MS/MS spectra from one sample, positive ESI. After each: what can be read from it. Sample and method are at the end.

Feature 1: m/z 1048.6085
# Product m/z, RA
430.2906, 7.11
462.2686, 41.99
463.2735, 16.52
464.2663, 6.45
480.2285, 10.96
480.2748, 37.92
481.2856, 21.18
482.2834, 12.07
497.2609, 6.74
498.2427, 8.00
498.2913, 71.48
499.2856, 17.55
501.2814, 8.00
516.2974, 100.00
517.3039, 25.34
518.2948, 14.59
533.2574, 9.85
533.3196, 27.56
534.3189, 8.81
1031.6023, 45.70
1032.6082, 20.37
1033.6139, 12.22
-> Composition C52H94N3O14S2+; not identified further. Another ion of the same compound would help confirm this. Confidence 0.96. Retention time: 276 s.

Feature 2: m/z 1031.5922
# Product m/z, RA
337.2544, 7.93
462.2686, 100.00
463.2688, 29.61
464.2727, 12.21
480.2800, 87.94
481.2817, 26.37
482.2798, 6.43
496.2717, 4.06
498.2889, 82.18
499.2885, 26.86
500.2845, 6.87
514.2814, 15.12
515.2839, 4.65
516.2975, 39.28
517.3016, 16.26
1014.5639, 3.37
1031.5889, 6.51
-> Composition C52H91N2O14S2+; not identified further. Class: Steroids and steroid derivatives. Confidence 1.00. Retention time: 283 s.

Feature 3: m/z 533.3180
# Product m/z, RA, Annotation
126.0203, 16.80, 
133.0955, 14.93, 
135.1146, 15.39, 
145.1037, 15.95, C8H17S+
159.1197, 17.26, C9H19S+
161.1338, 18.93, 
171.1165, 16.24, C13H15+
199.1429, 20.34, 
213.1638, 18.65, C16H21+
215.1831, 15.76, C13H27S+
241.1926, 16.88, C18H25+
253.1942, 39.45, C19H25+
255.2075, 19.49, 
281.2208, 15.76, 
299.2386, 17.35, C18H35OS+
337.2512, 20.06, C24H33O+
363.2994, 22.11, 
381.3136, 94.04, 
399.3254, 100.00, C24H47O2S+
400.3237, 45.24, 
417.3320, 27.05, 
462.2674, 41.24, 
-> [M+H]+ of C27H48O8S: CC(CCCC(C)(O)COS(=O)(=O)O)C1CCC2C3C(O)CC4CC(O)CCC4(C)C3CC(O)C12C, or an isomer much like it. Class: Steroids and steroid derivatives. Confidence 0.92. Retention time: 304 s.

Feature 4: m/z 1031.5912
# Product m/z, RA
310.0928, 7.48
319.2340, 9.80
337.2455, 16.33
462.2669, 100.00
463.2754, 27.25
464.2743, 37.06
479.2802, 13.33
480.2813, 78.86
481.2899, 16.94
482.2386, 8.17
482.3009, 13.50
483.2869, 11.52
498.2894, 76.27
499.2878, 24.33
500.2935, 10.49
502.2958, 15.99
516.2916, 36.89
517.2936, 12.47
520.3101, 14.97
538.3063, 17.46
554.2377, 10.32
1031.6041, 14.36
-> Composition C52H91N2O14S2+; not identified further. Class: Steroids and steroid derivatives. Confidence 1.00. Retention time: 315 s.

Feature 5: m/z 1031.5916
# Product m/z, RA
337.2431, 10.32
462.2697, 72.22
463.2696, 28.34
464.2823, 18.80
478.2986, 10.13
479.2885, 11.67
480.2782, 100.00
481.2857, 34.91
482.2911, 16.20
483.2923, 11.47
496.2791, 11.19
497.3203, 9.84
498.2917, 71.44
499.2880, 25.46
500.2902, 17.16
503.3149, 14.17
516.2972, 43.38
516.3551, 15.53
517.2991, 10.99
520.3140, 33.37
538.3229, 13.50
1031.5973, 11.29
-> Composition C52H91N2O14S2+; not identified further. Confidence 0.93. Retention time: 316 s.

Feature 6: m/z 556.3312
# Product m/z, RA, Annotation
119.0845, 29.32, C9H11+
126.0222, 55.76, C2H8NO3S+
133.1025, 27.42, 
147.1167, 35.79, C11H15+
159.1162, 32.42, C12H15+
161.1330, 36.89, C12H17+
162.0230, 42.58, C5H8NO3S+
179.0490, 51.03, C13H7O+
187.1493, 25.66, C14H19+
189.1635, 30.30, C14H21+
201.1619, 49.98, C15H21+
213.1629, 36.11, C16H21+
215.1764, 28.49, 
236.0587, 93.70, C8H14NO5S+
255.2094, 30.76, C19H27+
321.2572, 86.18, 
322.2621, 27.03, 
395.2960, 27.03, 
502.2999, 100.00, C29H44NO4S+ loss of 3 H2O
503.3017, 32.71, 
520.3129, 22.51, 
554.2520, 25.22, 
-> Composition C29H50NO7S+; not identified further. Class: Steroids and steroid derivatives. Confidence 1.00. Retention time: 320 s.

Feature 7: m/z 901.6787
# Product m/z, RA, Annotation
209.1523, 3.86, 
255.2103, 8.14, C19H27+
257.2272, 3.74, 
379.3011, 6.60, C27H39O+
397.3091, 100.00, C27H41O2+
398.3136, 27.71, 
399.3137, 5.63, 
415.3200, 50.39, C27H43O3+
416.3231, 11.21, 
433.3347, 8.59, 
-> Composition C54H93O10+; not identified further. Class: Steroids and steroid derivatives. Confidence 0.98. Retention time: 333 s.
Structure candidates for C27H46O5 [2M+H]+, most likely first: 30% trihydroxycholestanoic acid, CC(CCCC(C)C1CCC2C3C(O)CC4CC(O)CCC4(C)C3CC(O)C12C)C(=O)O | 6% CCC1C(O)C2C(CC(O)C3(C)C(C(C)CC(C)C(=O)O)CCC23)C2(C)CCC(O)CC12 | 4% CC(CCCC(C)C1CC(O)C2C3C(O)CC4CC(O)CCC4(C)C3CCC12C)C(=O)O | 60% something else

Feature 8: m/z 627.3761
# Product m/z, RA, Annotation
145.1018, 8.07, 
147.1159, 10.22, C11H15+
159.1156, 8.88, C12H15+
161.1306, 10.06, 
163.1504, 8.64, 
173.1286, 6.16, 
189.1637, 10.83, C14H21+
201.1650, 13.85, C15H21+
203.1790, 6.12, C15H23+
213.1639, 8.37, 
215.1753, 10.13, 
227.1745, 5.75, 
229.1984, 9.05, 
243.2098, 9.75, C18H27+
255.2151, 7.81, 
257.2280, 5.52, C19H29+
379.3004, 5.82, 
397.3100, 44.02, C27H41O2+
398.3165, 11.44, 
415.3214, 100.00, C27H43O3+
416.3282, 20.02, 
624.0278, 11.67, 
-> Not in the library, but it fragments like 23-carboxy-7-hydroxy-24-norcholan-3-yl b-D-glucopyranosiduronic acid (CC(CCC(=O)O)C1CCC2C3C(O)CC4CC(OC5OC(C(=O)O)C(O)C(O)C5O)CCC4(C)C3CCC12C) offset by +58.0419 = +C3H6O. So [M+H]+ of C33H54O11. The link is tentative. Retention time: 339 s.

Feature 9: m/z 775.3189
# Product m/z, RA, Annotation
287.1367, 4.61, 
299.1421, 11.04, 
313.1539, 100.00, C18H21N2O3+
314.1585, 25.29, 
315.1521, 4.31, 
475.1787, 7.17, 
-> Likely formula C40H46N4O12 ([M+H]+, ion C40H47N4O12+). Class: Tetrapyrroles and derivatives. Confidence 0.95. Retention time: 345 s.

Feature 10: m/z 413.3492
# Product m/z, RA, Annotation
84.0391, 5.72, 
85.1031, 5.19, 
97.0779, 5.19, 
112.0864, 31.96, C5H10N3+
114.1017, 5.01, C5H12N3+
115.0887, 13.50, 
116.0708, 53.12, C5H10NO2+
130.0974, 5.43, C5H12N3O+
157.1060, 9.73, 
158.0930, 100.00, C6H12N3O2+
159.0761, 5.01, 
159.0940, 6.07, 
175.1181, 88.43, C6H15N4O2+
176.1234, 8.20, 
256.2619, 14.44, C16H34NO+
353.2670, 6.19, 
353.3106, 12.67, 
354.3008, 37.21, C21H40NO3+ loss of CH5N3
355.3018, 7.55, 
396.3234, 21.40, C22H42N3O3+ loss of NH3
397.3240, 5.25, 
413.3498, 53.96, C22H45N4O3+ precursor
-> Putatively C16:0 N-Acyl Arginine (C22H44N4O3, [M+H]+): CCCCCCCCCCCCCCCC(=O)NC(CCCN=C(N)N)C(=O)O Branching and double-bond position are not determined by this spectrum. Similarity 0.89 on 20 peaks. Retention time: 411 s.

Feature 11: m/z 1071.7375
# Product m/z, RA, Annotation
98.1043, 4.06, 
100.1126, 4.22, C6H14N+
184.0718, 10.21, C5H15NO4P+
198.0895, 100.00, 
339.2919, 11.02, 
398.3284, 3.56, 
417.3074, 3.24, 
452.3157, 3.67, 
455.2895, 3.62, 
532.3488, 3.34, 
536.3738, 42.19, 
537.3856, 16.08, 
538.3825, 3.67, 
544.3413, 7.40, 
558.3502, 11.85, 
559.3615, 4.44, 
560.2360, 3.40, 
618.3136, 3.24, 
860.8962, 3.51, 
1066.2523, 4.22, 
-> [2M+H]+ of LPC 19:1, C27H54NO7P. Another ion of the same compound would help confirm this. Confidence 0.92. Retention time: 425 s.

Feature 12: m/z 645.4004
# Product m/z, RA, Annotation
165.0927, 9.47, 
166.0961, 10.28, 
167.0984, 4.30, 
181.0121, 3.10, 
199.0221, 13.28, 
469.3693, 100.00, C31H49O3+
470.3729, 34.16, 
471.3833, 3.45, 
645.4056, 15.22, 
-> Likely formula C35H58O9 ([M+Na]+, ion C35H58NaO9+). Confidence 0.97. Retention time: 451 s.

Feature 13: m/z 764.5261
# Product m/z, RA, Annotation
81.0698, 6.74, C6H9+
104.1050, 6.29, 
109.1032, 11.49, 
129.0711, 7.84, 
131.0832, 7.75, 
133.0956, 6.38, 
161.1323, 13.95, C12H17+
184.0738, 100.00, 
185.0779, 13.04, 
187.1543, 7.02, 
216.1934, 7.84, 
217.0377, 8.48, 
245.1849, 9.12, 
261.1341, 7.84, 
290.2116, 6.84, C18H28NO2+
313.2744, 12.94, C19H37O3+
335.1675, 22.34, 
386.1954, 7.93, 
413.2605, 7.48, 
413.3150, 6.20, C24H46O3P+
623.5063, 60.79, C41H67O4+
624.5065, 15.49, C37H71NO4P+
-> Composition C43H75NO8P+; not identified further. Confidence 0.97. Retention time: 470 s.

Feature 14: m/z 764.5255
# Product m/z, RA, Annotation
91.0520, 3.29, 
95.0853, 4.10, C7H11+
107.0825, 3.35, 
109.1014, 3.31, 
123.1177, 3.52, 
131.0843, 3.33, 
184.0731, 21.47, C5H15NO4P+
201.1646, 3.07, 
239.2369, 10.28, C16H31O+
313.2723, 6.26, C19H37O3+
354.2794, 6.00, C24H36NO+
385.2747, 4.08, C25H37O3+
623.5063, 100.00, C41H67O4+
624.5117, 42.36, 
625.5166, 12.05, 
-> Composition C43H75NO8P+; not identified further. Class: Glycerophospholipids. Confidence 0.99. Retention time: 495 s.

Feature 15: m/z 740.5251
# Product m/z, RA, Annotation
91.0553, 3.55, 
95.0850, 3.78, 
109.1026, 8.94, 
119.0834, 6.30, 
131.0864, 3.96, 
184.0730, 10.15, C5H15NO4P+
203.1810, 13.09, 
239.2391, 6.46, 
269.2274, 8.74, C20H29+
287.2321, 4.39, 
311.2571, 8.19, C19H35O3+
313.2737, 56.30, C19H37O3+
314.2791, 15.49, 
330.2792, 12.70, C22H36NO+
361.2795, 4.37, 
454.2982, 3.57, 
597.4864, 6.37, 
598.4933, 4.41, C35H69NO4P+
599.3903, 5.28, 
599.5057, 100.00, C39H67O4+
600.5072, 44.19, 
601.5168, 9.72, C39H69O4+
-> Composition C41H75NO8P+; not identified further. Confidence 1.00. Retention time: 560 s.

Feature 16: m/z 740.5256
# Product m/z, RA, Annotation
91.0540, 7.90, C7H7+
95.0845, 7.56, C7H11+
107.0814, 8.72, 
119.0855, 10.69, C9H11+
121.1023, 8.65, C9H13+
125.1335, 8.25, C9H17+
147.1168, 11.16, C11H15+
159.1229, 9.64, 
184.0755, 29.17, C12H10NO+
185.1342, 8.02, 
203.1817, 11.80, 
240.2396, 7.26, 
257.2487, 9.53, C16H33O2+
282.2787, 7.79, C18H36NO+
313.2737, 100.00, C19H37O3+
314.2758, 14.59, 
330.2765, 14.06, C22H36NO+
597.4871, 45.78, 
598.5095, 12.61, 
599.5061, 94.87, C39H67O4+
600.5090, 24.57, 
601.5100, 9.76, 
-> Composition C41H75NO8P+; not identified further. Class: Glycerophospholipids. Confidence 0.99. Retention time: 588 s.

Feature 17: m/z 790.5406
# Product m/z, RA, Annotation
109.1029, 6.98, 
120.9647, 20.72, 
132.0960, 5.18, 
145.9996, 7.98, C4H5NO3P+
164.0087, 61.72, 
184.0743, 100.00, 
265.2606, 7.48, 
462.2673, 5.04, 
603.5317, 5.04, C39H71O4+
605.5538, 27.76, 
647.5000, 7.56, 
648.5011, 7.41, 
649.4427, 10.79, 
649.5121, 32.52, 
650.5314, 8.78, 
652.5397, 6.62, 
653.5620, 5.18, 
711.3850, 5.11, 
747.4966, 17.55, C43H72O8P+ loss of C2H5N
748.4821, 8.78, 
788.5193, 8.85, 
790.5388, 21.23, C45H77NO8P+ precursor
-> Ion formula probably C45H77NO8P+. Class: Glycerophospholipids. Confidence 0.85. Retention time: 627 s.

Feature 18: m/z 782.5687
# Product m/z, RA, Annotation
86.0979, 6.83, 
94.0759, 4.44, 
146.9828, 27.86, 
184.0081, 4.04, 
184.0715, 100.00, 
185.0564, 4.64, 
185.0816, 6.37, C9H13O4+
287.0014, 5.44, 
467.2551, 4.97, C23H41NaO6P+
528.2657, 4.31, C24H44NNaO8P+
577.4986, 4.38, 
577.5257, 5.30, 
578.5240, 6.70, 
599.5070, 10.48, C39H67O4+
600.5075, 8.22, 
670.6136, 5.17, 
723.5060, 12.20, 
780.5344, 4.31, 
780.5690, 4.78, 
782.5597, 13.85, C42H82NNaO8P+ precursor
-> Composition C42H82NNaO8P+; not identified further. Class: Glycerophospholipids. Confidence 0.97. Retention time: 784 s.

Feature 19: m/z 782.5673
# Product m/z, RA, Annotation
125.0056, 4.09, 
132.9846, 4.59, 
146.9803, 57.32, C2H5NaO4P+
164.0152, 5.31, 
184.0745, 100.00, 
185.0708, 6.24, 
263.2442, 4.52, 
389.2938, 4.88, 
496.3269, 4.52, 
516.0434, 4.09, 
577.5219, 9.04, 
578.5229, 7.46, 
599.4924, 15.86, 
721.4815, 4.23, 
723.4586, 5.81, 
723.4878, 9.04, C39H73NaO8P+ loss of C3H9N
724.5024, 5.52, 
780.5468, 8.32, 
-> Composition C42H82NNaO8P+; not identified further. Class: Glycerophospholipids. Confidence 0.97. Retention time: 786 s.

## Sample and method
Species: Mus musculus
Acquired on: maXis
Preparation in this study: Frozen tissue extracted with methanol-water (7:3), sulfadimethoxine internal standard; reverse phase C18 LC, ESI positive, maXis Impact HD QTOF.
Sample: material: gall bladder; extract: methanol-water (7:3); health: healthy; background: antibiotic treated (ampicillin, vancomycin, neomycin, metronidazole); treatment: gavage of phenylalanocholic, leucocholic and tyrosocholic acid mix; method: C18 reverse phase, ESI positive, maXis Impact HD
Study: Antibiotic Mice All Tissue
Repository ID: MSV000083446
